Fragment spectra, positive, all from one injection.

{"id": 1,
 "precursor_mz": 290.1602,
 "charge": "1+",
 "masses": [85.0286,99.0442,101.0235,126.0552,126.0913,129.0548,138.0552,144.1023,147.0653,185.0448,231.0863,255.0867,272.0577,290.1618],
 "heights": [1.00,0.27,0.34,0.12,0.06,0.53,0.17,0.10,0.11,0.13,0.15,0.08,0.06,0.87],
 "ion": ["C4H5O2+","C5H7O2+","C4H5O3+","C6H8NO2+","C7H12NO+","C6H9O3+","C7H8NO2+","C7H14NO2+","C6H11O4+","","C10H15O6+","","","C13H24NO6+ (precursor)"]}
Call: [M+H]+ of CAR 6:1;O2, C13H23NO6 (rule-based lipid annotation). Only the carbons, unsaturation and extra oxygens of the chain are known. Observed at 162 s.

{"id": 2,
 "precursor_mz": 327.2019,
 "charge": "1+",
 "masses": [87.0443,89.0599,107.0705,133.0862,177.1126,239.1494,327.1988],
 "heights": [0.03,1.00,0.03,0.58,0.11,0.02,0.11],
 "ion": ["","C4H9O2+","","","C8H17O4+","","C14H31O8+ (precursor)"]}
Call: The ion is C14H31O8+. Observed at 166 s.

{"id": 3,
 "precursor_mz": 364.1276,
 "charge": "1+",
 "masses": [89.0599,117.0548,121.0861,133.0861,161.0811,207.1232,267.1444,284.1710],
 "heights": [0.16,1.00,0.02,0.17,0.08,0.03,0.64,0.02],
 "ion": ["C4H9O2+","C5H9O3+","","","C7H13O4+","","C11H23O7+",""]}
Call: Ion C11H26NO10S+, likely [M+NH4]+ of C11H22O10S; structure open. Likely class: Organic sulfuric acids and derivatives. Observed at 168 s.
Ranked candidates for C11H22O10S [M+NH4]+: COC(=O)COCCOCCOCCOCCOS(=O)(=O)O (in silico) (0.22) | other (0.78)

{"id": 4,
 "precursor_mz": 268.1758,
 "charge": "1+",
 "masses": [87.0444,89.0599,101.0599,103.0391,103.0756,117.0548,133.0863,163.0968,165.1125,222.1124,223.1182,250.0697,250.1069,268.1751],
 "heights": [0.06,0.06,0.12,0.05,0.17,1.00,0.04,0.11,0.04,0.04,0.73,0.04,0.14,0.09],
 "ion": ["C4H7O2+","C4H9O2+","C5H9O2+","C4H7O3+","C5H11O2+","C5H9O3+","","C7H15O4+","C7H17O4+","","C9H19O6+","","","C11H26NO6+ (precursor)"]}
Call: Ion C11H26NO6+, likely [M+NH4]+ of C11H22O6; structure open. Observed at 168 s.
Ranked candidates for C11H22O6 [M+NH4]+: methyl 2-[2-[2-(2-ethoxyethoxy)ethoxy]ethoxy]acetate, CCOCCOCCOCCOCC(=O)OC (0.11) | other (0.89)

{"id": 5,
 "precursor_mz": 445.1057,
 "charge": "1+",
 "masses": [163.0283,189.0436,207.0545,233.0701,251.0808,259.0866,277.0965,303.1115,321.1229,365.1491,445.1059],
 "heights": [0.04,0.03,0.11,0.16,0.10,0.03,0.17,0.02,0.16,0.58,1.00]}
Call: No annotation. Observed at 169 s.

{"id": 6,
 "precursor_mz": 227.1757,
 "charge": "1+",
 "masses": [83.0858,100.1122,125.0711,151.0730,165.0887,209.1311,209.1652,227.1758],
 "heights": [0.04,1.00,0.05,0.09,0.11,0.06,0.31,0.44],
 "ion": ["C6H11+","C6H14N+","C6H9N2O+","","","","C12H21N2O+","C12H23N2O2+ (precursor)"]}
Call: The ion is C12H23N2O2+. Observed at 171 s.

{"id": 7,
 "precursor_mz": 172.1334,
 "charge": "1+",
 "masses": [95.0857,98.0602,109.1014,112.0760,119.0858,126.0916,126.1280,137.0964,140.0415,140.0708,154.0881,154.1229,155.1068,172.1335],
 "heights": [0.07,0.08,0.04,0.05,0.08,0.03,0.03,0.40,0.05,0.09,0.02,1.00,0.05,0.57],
 "ion": ["C7H11+","","C8H13+","","C9H11+","","C8H16N+","C9H13O+","","","","C9H16NO+","C9H15O2+","C9H18NO2+ (precursor)"]}
Call: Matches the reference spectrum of gabapentin. Formula C9H17NO2, ion [M+H]+, structure NCC1(CC(=O)O)CCCCC1. Regioisomers cannot be ruled out by MS2. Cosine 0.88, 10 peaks. Observed at 172 s.

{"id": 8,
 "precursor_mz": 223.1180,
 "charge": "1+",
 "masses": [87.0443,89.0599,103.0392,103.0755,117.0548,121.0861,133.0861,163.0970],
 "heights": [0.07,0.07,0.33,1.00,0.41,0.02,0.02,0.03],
 "ion": ["C4H7O2+","C4H9O2+","C4H7O3+","C5H11O2+","C5H9O3+","","",""]}
Call: The ion is C9H19O6+. Likely class: Carboxylic acids and derivatives. Observed at 173 s.

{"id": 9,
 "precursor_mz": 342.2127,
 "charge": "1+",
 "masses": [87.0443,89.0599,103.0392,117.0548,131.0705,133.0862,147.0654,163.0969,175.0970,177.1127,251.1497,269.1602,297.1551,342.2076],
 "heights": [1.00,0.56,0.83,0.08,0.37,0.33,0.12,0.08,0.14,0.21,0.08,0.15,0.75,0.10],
 "ion": ["C4H7O2+","C4H9O2+","C4H7O3+","C5H9O3+","C6H11O3+","","C6H11O4+","C7H15O4+","C8H15O4+","C8H17O4+","C11H23O6+","C11H25O7+","C12H25O8+",""]}
Call: Ion C14H32NO8+, likely [M+NH4]+ of C14H28O8; structure open. Observed at 176 s.
Ranked candidates for C14H28O8 [M+NH4]+: CCOC(=O)COCCOCCOCCOCCOCCO (0.13) | formylmethyl hexaethylene glycol, O=CCOCCOCCOCCOCCOCCOCCO (0.09) | other (0.78)

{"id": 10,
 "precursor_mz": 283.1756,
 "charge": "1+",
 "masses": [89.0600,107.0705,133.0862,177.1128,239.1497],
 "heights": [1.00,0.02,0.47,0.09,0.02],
 "ion": ["C4H9O2+","","","C8H17O4+","C10H23O6+"]}
Call: [M+H]+, C12H26O7, OCCOCCOCCOCCOCCOCCO, Hexaethylene glycol [level 2]. Observed at 177 s.

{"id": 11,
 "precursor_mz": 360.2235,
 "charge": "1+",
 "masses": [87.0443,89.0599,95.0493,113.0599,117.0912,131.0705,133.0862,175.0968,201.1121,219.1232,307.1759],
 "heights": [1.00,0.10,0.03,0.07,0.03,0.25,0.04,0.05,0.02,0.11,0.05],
 "ion": ["C4H7O2+","C4H9O2+","","C6H9O2+","","C6H11O3+","","C8H15O4+","","","C14H27O7+"]}
Call: The ion is C14H34NO9+. Another ion of the same compound would help confirm this. Observed at 180 s.

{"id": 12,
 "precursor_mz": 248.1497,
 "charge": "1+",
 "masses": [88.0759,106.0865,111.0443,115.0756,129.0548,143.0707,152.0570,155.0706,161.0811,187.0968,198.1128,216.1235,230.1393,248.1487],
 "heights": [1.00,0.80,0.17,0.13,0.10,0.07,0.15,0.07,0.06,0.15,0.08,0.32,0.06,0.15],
 "ion": ["C4H10NO+","C4H12NO2+","C6H7O2+","C6H11O2+","C6H9O3+","C7H11O3+","","C8H11O3+","C7H13O4+","C9H15O4+","C10H16NO3+","C10H18NO4+","C11H20NO4+","C11H22NO5+ (precursor)"]}
Call: Ion C11H22NO5+, likely [M+H]+ of C11H21NO5; structure open. Observed at 180 s.
Ranked candidates for C11H21NO5 [M+H]+: 7-[bis(2-hydroxyethyl)amino]-7-oxoheptanoic acid, O=C(O)CCCCCC(=O)N(CCO)CCO (0.08) | O=C(O)CCCCCC(=O)OCCNCCO (in silico) (0.06) | other (0.86)

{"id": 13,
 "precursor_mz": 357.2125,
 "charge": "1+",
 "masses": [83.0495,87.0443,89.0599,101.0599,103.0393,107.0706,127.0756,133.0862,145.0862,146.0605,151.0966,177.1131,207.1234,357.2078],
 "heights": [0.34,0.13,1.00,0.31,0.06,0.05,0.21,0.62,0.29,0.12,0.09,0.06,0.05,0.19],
 "ion": ["C5H7O+","C4H7O2+","C4H9O2+","C5H9O2+","C4H7O3+","C4H11O3+","C7H11O2+","","C7H13O3+","","C6H15O4+","C8H17O4+","C9H19O5+",""]}
Call: Ion C15H33O9+, likely [M+H]+ of C15H32O9; structure open. Likely class: Organooxygen compounds. Observed at 182 s.

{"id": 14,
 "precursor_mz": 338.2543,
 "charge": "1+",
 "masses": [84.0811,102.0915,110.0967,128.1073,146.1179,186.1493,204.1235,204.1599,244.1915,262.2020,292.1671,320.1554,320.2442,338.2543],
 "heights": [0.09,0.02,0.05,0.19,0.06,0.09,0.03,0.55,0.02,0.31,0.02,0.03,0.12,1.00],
 "ion": ["C5H10N+","C5H12NO+","C7H12N+","C7H14NO+","C7H16NO2+","","","C10H22NO3+","C13H26NO3+","C13H28NO4+","","","C16H34NO5+","C16H36NO6+ (precursor)"]}
Call: The ion is C16H36NO6+. Observed at 184 s.

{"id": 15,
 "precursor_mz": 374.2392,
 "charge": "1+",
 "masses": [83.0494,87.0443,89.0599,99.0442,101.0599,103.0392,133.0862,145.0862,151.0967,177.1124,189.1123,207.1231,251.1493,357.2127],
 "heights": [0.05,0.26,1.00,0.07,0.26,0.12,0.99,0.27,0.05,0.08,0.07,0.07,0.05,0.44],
 "ion": ["C5H7O+","C4H7O2+","C4H9O2+","C5H7O2+","C5H9O2+","C4H7O3+","","C7H13O3+","C6H15O4+","C8H17O4+","C9H17O4+","","","C15H33O9+"]}
Call: Ion C15H36NO9+, likely [M+NH4]+ of C15H32O9; structure open. Observed at 185 s.

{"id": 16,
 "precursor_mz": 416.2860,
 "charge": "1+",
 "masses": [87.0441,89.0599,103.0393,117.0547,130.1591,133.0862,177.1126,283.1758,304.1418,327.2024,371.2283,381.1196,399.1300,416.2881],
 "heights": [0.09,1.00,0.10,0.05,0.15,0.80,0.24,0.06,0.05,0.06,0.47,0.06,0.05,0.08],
 "ion": ["C4H7O2+","C4H9O2+","C4H7O3+","C5H9O3+","","","C8H17O4+","C12H27O7+","","C14H31O8+","C16H35O9+","","","C18H42NO9+ (precursor)"]}
Call: Ion C18H42NO9+, likely [M+NH4]+ of C18H38O9; structure open. Likely class: Organooxygen compounds. Observed at 187 s.

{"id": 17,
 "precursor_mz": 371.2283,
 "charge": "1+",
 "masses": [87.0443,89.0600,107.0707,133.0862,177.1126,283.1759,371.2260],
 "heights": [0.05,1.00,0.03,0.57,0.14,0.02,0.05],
 "ion": ["C4H7O2+","C4H9O2+","","","C8H17O4+","","C16H35O9+ (precursor)"]}
Call: The ion is C16H35O9+. Observed at 187 s.

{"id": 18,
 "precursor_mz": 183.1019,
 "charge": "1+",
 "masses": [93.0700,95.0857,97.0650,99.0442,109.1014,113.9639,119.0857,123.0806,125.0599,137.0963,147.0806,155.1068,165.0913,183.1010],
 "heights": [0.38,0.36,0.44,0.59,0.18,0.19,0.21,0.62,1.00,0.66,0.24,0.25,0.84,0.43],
 "ion": ["C7H9+","C7H11+","C6H9O+","C5H7O2+","C8H13+","","C9H11+","C8H11O+","C7H9O2+","C9H13O+","C10H11O+","C9H15O2+","C10H13O2+","C10H15O3+ (precursor)"]}
Call: The ion is C10H15O3+. Observed at 189 s.

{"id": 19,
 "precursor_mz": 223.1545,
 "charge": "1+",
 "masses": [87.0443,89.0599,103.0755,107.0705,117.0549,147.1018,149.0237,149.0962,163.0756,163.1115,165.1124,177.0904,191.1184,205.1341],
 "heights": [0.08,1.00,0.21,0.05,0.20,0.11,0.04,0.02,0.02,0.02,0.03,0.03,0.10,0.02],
 "ion": ["C4H7O2+","C4H9O2+","C5H11O2+","C4H11O3+","C5H9O3+","C7H15O3+","","","","","","","",""]}
Call: Ion C10H23O5+, likely [M+H]+ of C10H22O5; structure open. Observed at 189 s.
Ranked candidates for C10H22O5 [M+H]+: CC(O)COC(C)COCCOCCO (in silico) (0.16) | 2-[2-[2-(2-hydroxyethoxy)ethoxy]propoxy]propan-1-ol, CC(CO)OCC(C)OCCOCCO (0.08) | CC(CO)OC(C)COCCOCCO (in silico) (0.03) | other (0.73)

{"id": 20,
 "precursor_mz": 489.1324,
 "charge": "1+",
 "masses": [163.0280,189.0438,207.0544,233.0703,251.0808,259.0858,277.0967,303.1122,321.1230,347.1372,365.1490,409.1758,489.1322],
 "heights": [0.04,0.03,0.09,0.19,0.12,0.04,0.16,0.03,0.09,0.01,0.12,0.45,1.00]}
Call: No annotation. Observed at 189 s.

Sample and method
Source given for the study: environmental samples
Instrument: Q Exactive
Study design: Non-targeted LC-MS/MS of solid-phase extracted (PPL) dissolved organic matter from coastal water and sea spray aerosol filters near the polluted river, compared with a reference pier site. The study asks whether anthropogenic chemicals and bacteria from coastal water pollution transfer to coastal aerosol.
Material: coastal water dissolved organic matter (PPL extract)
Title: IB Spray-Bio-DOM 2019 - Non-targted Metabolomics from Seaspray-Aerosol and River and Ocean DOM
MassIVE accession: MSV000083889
